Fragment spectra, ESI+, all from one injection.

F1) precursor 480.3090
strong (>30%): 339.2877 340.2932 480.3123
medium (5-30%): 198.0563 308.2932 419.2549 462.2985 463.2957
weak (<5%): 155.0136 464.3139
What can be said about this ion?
Fragments are those of a lysophosphatidylethanolamine. Mass fits LPE 18:1, C23H46NO7P, as [M+H]+. tR 4.4 min.
Peak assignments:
  m/z 419.2549 C21H40O6P+
  m/z 462.2985 C23H45NO6P+
  m/z 480.3123 C23H47NO7P+ (precursor)

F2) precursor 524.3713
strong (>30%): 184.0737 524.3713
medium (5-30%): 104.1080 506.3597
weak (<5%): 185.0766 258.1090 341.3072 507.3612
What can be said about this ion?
Fragments are those of a lysophosphatidylcholine. Mass fits LPC 18:0, C26H54NO7P, as [M+H]+. tR 4.7 min.
Peak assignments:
  m/z 104.1080 C5H14NO+
  m/z 184.0737 C5H15NO4P+
  m/z 506.3597 C26H53NO6P+
  m/z 524.3713 C26H55NO7P+ (precursor)

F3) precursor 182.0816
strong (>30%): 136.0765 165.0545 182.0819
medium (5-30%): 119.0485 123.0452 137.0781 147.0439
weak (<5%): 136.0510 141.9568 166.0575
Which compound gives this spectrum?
[M+H]+, C9H11NO3, NC(Cc1ccc(O)cc1)C(=O)O, Tyrosine [level 2]. Compound class: Organic acids and derivatives / Carboxylic acids and derivatives. tR 0.4 min.
Peak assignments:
  m/z 119.0485 C8H7O+
  m/z 136.0765 C8H10NO+
  m/z 147.0439 C9H7O2+
  m/z 165.0545 C9H9O3+
  m/z 182.0819 C9H12NO3+ (precursor)

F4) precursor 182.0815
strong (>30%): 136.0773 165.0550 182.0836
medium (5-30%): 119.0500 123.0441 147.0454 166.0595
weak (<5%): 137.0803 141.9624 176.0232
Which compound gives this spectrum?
[M+H]+, C9H11NO3, NC(Cc1ccc(O)cc1)C(=O)O, Tyrosine [level 2]. Compound class: Organic acids and derivatives > Carboxylic acids and derivatives. tR 0.4 min.
Peak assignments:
  m/z 119.0500 C8H7O+
  m/z 123.0441 C7H7O2+
  m/z 165.0550 C9H9O3+

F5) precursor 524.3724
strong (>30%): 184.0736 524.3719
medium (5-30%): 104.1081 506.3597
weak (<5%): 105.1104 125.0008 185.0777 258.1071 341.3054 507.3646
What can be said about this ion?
Level 3: LPC 18:0 | C26H54NO7P | [M+H]+. tR 4.7 min.
Peak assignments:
  m/z 184.0736 C5H15NO4P+
  m/z 341.3054 C21H41O3+
  m/z 506.3597 C26H53NO6P+
  m/z 524.3719 C26H55NO7P+ (precursor)

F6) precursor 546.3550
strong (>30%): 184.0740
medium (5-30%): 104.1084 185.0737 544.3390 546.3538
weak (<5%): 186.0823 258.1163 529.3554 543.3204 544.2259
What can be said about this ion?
Level 3: LPC 20:3 | C28H52NO7P | [M+H]+. tR 4.3 min.
Peak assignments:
  m/z 184.0740 C5H15NO4P+
  m/z 546.3538 C28H53NO7P+ (precursor)

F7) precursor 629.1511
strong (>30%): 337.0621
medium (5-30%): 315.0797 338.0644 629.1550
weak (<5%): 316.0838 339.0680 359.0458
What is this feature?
Unknown. tR 0.3 min.

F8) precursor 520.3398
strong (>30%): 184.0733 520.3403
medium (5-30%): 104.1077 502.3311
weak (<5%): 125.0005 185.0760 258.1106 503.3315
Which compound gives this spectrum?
[M+H]+ of LPC 18:2, C26H50NO7P (rule-based lipid annotation). tR 4.2 min.
Peak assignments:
  m/z 104.1077 C5H14NO+
  m/z 184.0733 C5H15NO4P+
  m/z 502.3311 C26H49NO6P+
  m/z 520.3403 C26H51NO7P+ (precursor)

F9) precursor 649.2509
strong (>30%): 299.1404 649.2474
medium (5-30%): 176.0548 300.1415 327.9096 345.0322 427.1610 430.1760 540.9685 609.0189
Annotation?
Unknown. tR 3.8 min.

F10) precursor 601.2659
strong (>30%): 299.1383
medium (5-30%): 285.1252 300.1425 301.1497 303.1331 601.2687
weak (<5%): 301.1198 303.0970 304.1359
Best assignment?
Ion formula C33H37N4O7+; adduct and structure open. Likely class: Tetrapyrroles and derivatives. tR 3.6 min.
Peak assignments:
  m/z 299.1383 C17H19N2O3+
  m/z 301.1497 C12H21N4O5+
  m/z 303.1331 C16H19N2O4+
  m/z 601.2687 C33H37N4O7+ (precursor)

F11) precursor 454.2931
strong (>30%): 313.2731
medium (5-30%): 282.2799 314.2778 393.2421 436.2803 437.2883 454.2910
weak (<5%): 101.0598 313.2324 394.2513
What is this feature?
Level 3: LPE 16:0 | C21H44NO7P | [M+H]+. tR 4.3 min.
Peak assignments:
  m/z 282.2799 C18H36NO+
  m/z 313.2731 C19H37O3+
  m/z 454.2910 C21H45NO7P+ (precursor)

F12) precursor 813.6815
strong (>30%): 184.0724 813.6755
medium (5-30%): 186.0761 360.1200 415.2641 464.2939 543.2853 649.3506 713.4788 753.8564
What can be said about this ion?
sphingomyelin; SM 42:2;O2; C47H93N2O6P; [M+H]+. tR 5.0 min.
Peak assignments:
  m/z 184.0724 C5H15NO4P+
  m/z 813.6755 C47H94N2O6P+ (precursor)

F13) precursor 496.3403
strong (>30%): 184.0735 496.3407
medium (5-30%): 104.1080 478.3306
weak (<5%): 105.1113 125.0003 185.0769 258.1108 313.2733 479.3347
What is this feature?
Level 3: LPC 16:0 | C24H50NO7P | [M+H]+. The spectrum gives chain length, not branching or attachment site. tR 4.4 min.
Peak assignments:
  m/z 104.1080 C5H14NO+
  m/z 184.0735 C5H15NO4P+
  m/z 313.2733 C19H37O3+
  m/z 478.3306 C24H49NO6P+
  m/z 496.3407 C24H51NO7P+ (precursor)

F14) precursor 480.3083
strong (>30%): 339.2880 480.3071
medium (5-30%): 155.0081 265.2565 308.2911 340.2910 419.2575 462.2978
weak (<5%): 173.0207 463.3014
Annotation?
Level 3: LPE 18:1 | C23H46NO7P | [M+H]+. Double-bond position and branching are not determined. tR 4.4 min.
Peak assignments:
  m/z 462.2978 C23H45NO6P+
  m/z 480.3071 C23H47NO7P+ (precursor)

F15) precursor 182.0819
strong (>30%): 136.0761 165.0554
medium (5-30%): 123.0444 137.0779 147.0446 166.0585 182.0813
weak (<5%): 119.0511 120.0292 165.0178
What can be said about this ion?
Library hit: Tyrosine; C9H11NO3; [M+H]+; NC(Cc1ccc(O)cc1)C(=O)O. Compound class: Carboxylic acids and derivatives. tR 0.3 min.
Peak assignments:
  m/z 123.0444 C7H7O2+
  m/z 136.0761 C8H10NO+
  m/z 147.0446 C9H7O2+
  m/z 165.0554 C9H9O3+
  m/z 182.0813 C9H12NO3+ (precursor)

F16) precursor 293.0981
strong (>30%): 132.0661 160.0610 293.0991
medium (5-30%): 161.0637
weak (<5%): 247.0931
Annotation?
Neutral formula C10H16N2O8 ([M+H]+); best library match EDTA, SMILES O=C(O)CN(CCN(CC(=O)O)CC(=O)O)CC(=O)O. Class: Carboxylic acids and derivatives. tR 0.3 min.
Peak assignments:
  m/z 132.0661 C5H10NO3+
  m/z 160.0610 C6H10NO4+ (*CCN(CC(=O)O)CC(=O)O)
  m/z 247.0931 C9H15N2O6+
  m/z 293.0991 C10H17N2O8+ (precursor)

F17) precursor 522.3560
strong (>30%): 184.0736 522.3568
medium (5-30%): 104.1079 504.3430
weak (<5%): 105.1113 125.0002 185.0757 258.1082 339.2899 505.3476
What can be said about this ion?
Level 3: LPC 18:1 | C26H52NO7P | [M+H]+. tR 4.4 min.
Peak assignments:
  m/z 104.1079 C5H14NO+
  m/z 184.0736 C5H15NO4P+
  m/z 522.3568 C26H53NO7P+ (precursor)

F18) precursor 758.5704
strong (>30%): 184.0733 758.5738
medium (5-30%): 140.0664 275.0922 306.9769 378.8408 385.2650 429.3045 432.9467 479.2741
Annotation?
Lipid: PC 34:2 (C42H80NO8P, [M+H]+). tR 5.2 min.
Peak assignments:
  m/z 184.0733 C5H15NO4P+
  m/z 275.0922 C15H15O5+
  m/z 758.5738 C42H81NO8P+ (precursor)

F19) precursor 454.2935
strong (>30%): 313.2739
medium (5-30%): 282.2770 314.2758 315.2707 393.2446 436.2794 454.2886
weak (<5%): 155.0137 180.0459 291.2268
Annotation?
Fragments are those of a lysophosphatidylethanolamine. Mass fits LPE 16:0, C21H44NO7P, as [M+H]+. tR 4.3 min.
Peak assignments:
  m/z 313.2739 C19H37O3+
  m/z 454.2886 C21H45NO7P+ (precursor)

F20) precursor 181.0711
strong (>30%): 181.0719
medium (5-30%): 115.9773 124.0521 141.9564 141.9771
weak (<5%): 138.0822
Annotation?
No confident match or formula. tR 1.8 min.

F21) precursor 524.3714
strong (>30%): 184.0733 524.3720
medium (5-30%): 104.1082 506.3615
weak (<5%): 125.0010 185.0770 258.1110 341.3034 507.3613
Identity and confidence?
[M+H]+ of LPC 18:0, C26H54NO7P (rule-based lipid annotation). tR 4.7 min.
Peak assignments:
  m/z 184.0733 C5H15NO4P+
  m/z 506.3615 C26H53NO6P+
  m/z 524.3720 C26H55NO7P+ (precursor)

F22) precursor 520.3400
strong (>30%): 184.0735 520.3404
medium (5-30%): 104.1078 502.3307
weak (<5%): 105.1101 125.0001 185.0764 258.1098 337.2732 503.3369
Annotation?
Level 3: LPC 18:2 | C26H50NO7P | [M+H]+. tR 4.2 min.
Peak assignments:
  m/z 104.1078 C5H14NO+
  m/z 184.0735 C5H15NO4P+
  m/z 502.3307 C26H49NO6P+
  m/z 520.3404 C26H51NO7P+ (precursor)

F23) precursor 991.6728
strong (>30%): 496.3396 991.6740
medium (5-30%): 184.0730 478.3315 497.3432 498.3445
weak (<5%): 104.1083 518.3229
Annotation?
Ion formula C48H101N2O14P2+; adduct and structure open. Likely class: Glycerophospholipids. tR 4.3 min.
Peak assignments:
  m/z 184.0730 C5H15NO4P+
  m/z 478.3315 C31H44NO3+
  m/z 496.3396 C24H51NO7P+
  m/z 991.6740 C48H101N2O14P2+ (precursor)

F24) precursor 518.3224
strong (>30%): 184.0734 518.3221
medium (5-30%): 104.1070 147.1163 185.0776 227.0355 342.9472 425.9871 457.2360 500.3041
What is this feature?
Lipid: LPC 18:3 (C26H48NO7P, [M+H]+). tR 4.1 min.
Peak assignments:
  m/z 104.1070 C5H14NO+
  m/z 147.1163 C11H15+
  m/z 184.0734 C5H15NO4P+
  m/z 518.3221 C26H49NO7P+ (precursor)

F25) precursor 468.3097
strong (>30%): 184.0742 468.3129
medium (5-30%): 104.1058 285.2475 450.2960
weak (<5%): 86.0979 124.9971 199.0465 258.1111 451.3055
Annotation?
LPC 14:0, C22H46NO7P, [M+H]+; lysophosphatidylcholine by its class-specific fragments. The spectrum gives chain length, not branching or attachment site. tR 4.0 min.
Peak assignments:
  m/z 184.0742 C5H15NO4P+
  m/z 468.3129 C22H47NO7P+ (precursor)

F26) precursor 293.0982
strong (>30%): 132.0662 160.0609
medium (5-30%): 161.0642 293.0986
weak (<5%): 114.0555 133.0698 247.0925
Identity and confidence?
[M+H]+ of EDTA (C10H16N2O8); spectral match. O=C(O)CN(CCN(CC(=O)O)CC(=O)O)CC(=O)O. Class: Organic acids and derivatives / Carboxylic acids and derivatives. tR 0.3 min.
Peak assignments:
  m/z 114.0555 C5H8NO2+
  m/z 132.0662 C5H10NO3+
  m/z 160.0609 C6H10NO4+ (*CCN(CC(=O)O)CC(=O)O)
  m/z 247.0925 C9H15N2O6+
  m/z 293.0986 C10H17N2O8+ (precursor)

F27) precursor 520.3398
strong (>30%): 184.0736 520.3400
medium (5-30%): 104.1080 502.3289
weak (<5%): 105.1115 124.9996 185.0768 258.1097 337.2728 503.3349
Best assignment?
lysophosphatidylcholine; LPC 18:2; C26H50NO7P; [M+H]+. tR 4.2 min.
Peak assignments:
  m/z 184.0736 C5H15NO4P+
  m/z 502.3289 C26H49NO6P+
  m/z 520.3400 C26H51NO7P+ (precursor)

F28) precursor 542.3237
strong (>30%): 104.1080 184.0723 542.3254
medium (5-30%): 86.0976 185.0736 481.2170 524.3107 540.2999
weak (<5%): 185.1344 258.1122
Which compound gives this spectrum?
Level 3: LPC 20:5 | C28H48NO7P | [M+H]+. tR 4.1 min.
Peak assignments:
  m/z 104.1080 C5H14NO+
  m/z 184.0723 C9H12O4+•
  m/z 258.1122 C15H16NO3+
  m/z 542.3254 C28H49NO7P+ (precursor)

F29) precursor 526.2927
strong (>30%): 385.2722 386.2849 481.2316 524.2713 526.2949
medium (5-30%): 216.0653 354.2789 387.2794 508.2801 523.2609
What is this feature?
Fragments are those of a lysophosphatidylethanolamine. Mass fits LPE 22:6, C27H44NO7P, as [M+H]+. The chain is known only by its carbons and double bonds. tR 4.2 min.
Peak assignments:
  m/z 216.0653 C12H10NO3+
  m/z 354.2789 C24H36NO+
  m/z 526.2949 C27H45NO7P+ (precursor)

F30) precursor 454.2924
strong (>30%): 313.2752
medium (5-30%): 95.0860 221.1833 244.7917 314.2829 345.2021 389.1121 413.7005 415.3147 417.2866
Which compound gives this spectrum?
Fragments are those of a lysophosphatidylethanolamine. Mass fits LPE 16:0, C21H44NO7P, as [M+H]+. Branching and the place of the chain on the backbone are not determined. tR 4.3 min.
Peak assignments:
  m/z 95.0860 C7H11+

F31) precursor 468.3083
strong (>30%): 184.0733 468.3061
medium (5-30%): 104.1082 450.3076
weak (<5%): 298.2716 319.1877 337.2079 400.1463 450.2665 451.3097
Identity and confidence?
Fragments are those of a lysophosphatidylcholine. Mass fits LPC 14:0, C22H46NO7P, as [M+H]+. tR 4.0 min.
Peak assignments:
  m/z 184.0733 C5H15NO4P+
  m/z 468.3061 C22H47NO7P+ (precursor)

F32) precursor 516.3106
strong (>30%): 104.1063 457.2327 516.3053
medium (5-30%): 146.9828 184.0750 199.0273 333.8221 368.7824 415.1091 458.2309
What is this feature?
Unassigned. tR 4.1 min.

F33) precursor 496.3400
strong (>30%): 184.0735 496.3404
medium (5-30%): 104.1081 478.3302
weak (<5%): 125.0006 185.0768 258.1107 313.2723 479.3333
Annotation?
[M+H]+ of LPC 16:0, C24H50NO7P (rule-based lipid annotation). tR 4.3 min.
Peak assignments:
  m/z 184.0735 C5H15NO4P+
  m/z 478.3302 C24H49NO6P+
  m/z 496.3404 C24H51NO7P+ (precursor)

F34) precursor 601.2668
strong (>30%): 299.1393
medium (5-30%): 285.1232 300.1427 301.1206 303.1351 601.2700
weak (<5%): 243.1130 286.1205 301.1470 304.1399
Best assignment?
Ion formula C33H37N4O7+; adduct and structure open. Likely class: Tetrapyrroles and derivatives. tR 3.6 min.
Peak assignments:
  m/z 285.1232 C16H17N2O3+
  m/z 299.1393 C17H19N2O3+
  m/z 303.1351 C16H19N2O4+
  m/z 601.2700 C33H37N4O7+ (precursor)

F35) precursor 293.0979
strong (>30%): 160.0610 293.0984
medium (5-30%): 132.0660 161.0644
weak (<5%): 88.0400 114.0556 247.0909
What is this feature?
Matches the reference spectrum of EDTA. Formula C10H16N2O8, ion [M+H]+, structure O=C(O)CN(CCN(CC(=O)O)CC(=O)O)CC(=O)O. (Carboxylic acids and derivatives). tR 0.3 min.
Peak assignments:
  m/z 88.0400 C3H6NO2+
  m/z 114.0556 C5H8NO2+
  m/z 132.0660 C5H10NO3+
  m/z 160.0610 C6H10NO4+ (*CCN(CC(=O)O)CC(=O)O)
  m/z 293.0984 C10H17N2O8+ (precursor)

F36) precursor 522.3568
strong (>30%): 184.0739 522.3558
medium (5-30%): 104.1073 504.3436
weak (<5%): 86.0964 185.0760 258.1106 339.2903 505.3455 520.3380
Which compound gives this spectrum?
Level 3: LPC 18:1 | C26H52NO7P | [M+H]+. tR 4.4 min.
Peak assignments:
  m/z 104.1073 C5H14NO+
  m/z 184.0739 C5H15NO4P+
  m/z 504.3436 C26H51NO6P+
  m/z 522.3558 C26H53NO7P+ (precursor)

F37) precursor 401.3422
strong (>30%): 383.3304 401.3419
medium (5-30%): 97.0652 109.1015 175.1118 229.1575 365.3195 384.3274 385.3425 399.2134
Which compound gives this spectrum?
Ion formula C27H45O2+; adduct and structure open. Likely class: Steroids and steroid derivatives. tR 5.7 min.
Peak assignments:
  m/z 97.0652 C6H9O+
  m/z 109.1015 C8H13+
  m/z 175.1118 C12H15O+
  m/z 365.3195 C27H41+
  m/z 383.3304 C27H43O+
  m/z 401.3419 C27H45O2+ (precursor)
Chance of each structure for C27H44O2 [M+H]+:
  0.35 alfacalcidol, C=C1C(=CC=C2CCCC3(C)C2CCC3C(C)CCCC(C)C)CC(O)CC1O
  0.09 7-alpha-hydroxy-4-cholesten-3-one, CC(C)CCCC(C)C1CCC2C3C(O)CC4=CC(=O)CCC4(C)C3CCC12C
  0.06 cholesta-5,7-dien-3beta,25-diol, CC(CCCC(C)(C)O)C1CCC2C3=CC=C4CC(O)CCC4(C)C3CCC21C
  0.50 not listed

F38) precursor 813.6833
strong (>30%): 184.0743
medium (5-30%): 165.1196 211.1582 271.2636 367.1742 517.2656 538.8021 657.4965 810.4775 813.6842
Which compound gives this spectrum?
Fragments are those of a sphingomyelin. Mass fits SM 42:2;O2, C47H93N2O6P, as [M+H]+. Sum composition; the individual chains are not resolved. tR 4.8 min.
Peak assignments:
  m/z 184.0743 C5H15NO4P+
  m/z 271.2636 C17H35O2+
  m/z 657.4965 C36H70N2O6P+
  m/z 813.6842 C47H94N2O6P+ (precursor)

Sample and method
Sample origin: Homo sapiens
Instrument: maXis
Preparation in this study: Blood plasma untargeted LC-MS/MS on a maXis qTOF, positive mode.
Sample: method: LC-MS/MS positive mode maXis; clinical group: after antibiotics; time: 360 min after dosing; material: blood plasma; treatment: probe drugs (omeprazole, dextromethorphan, caffeine, midazolam)
Dataset: INN - Drug Metabolism Blood
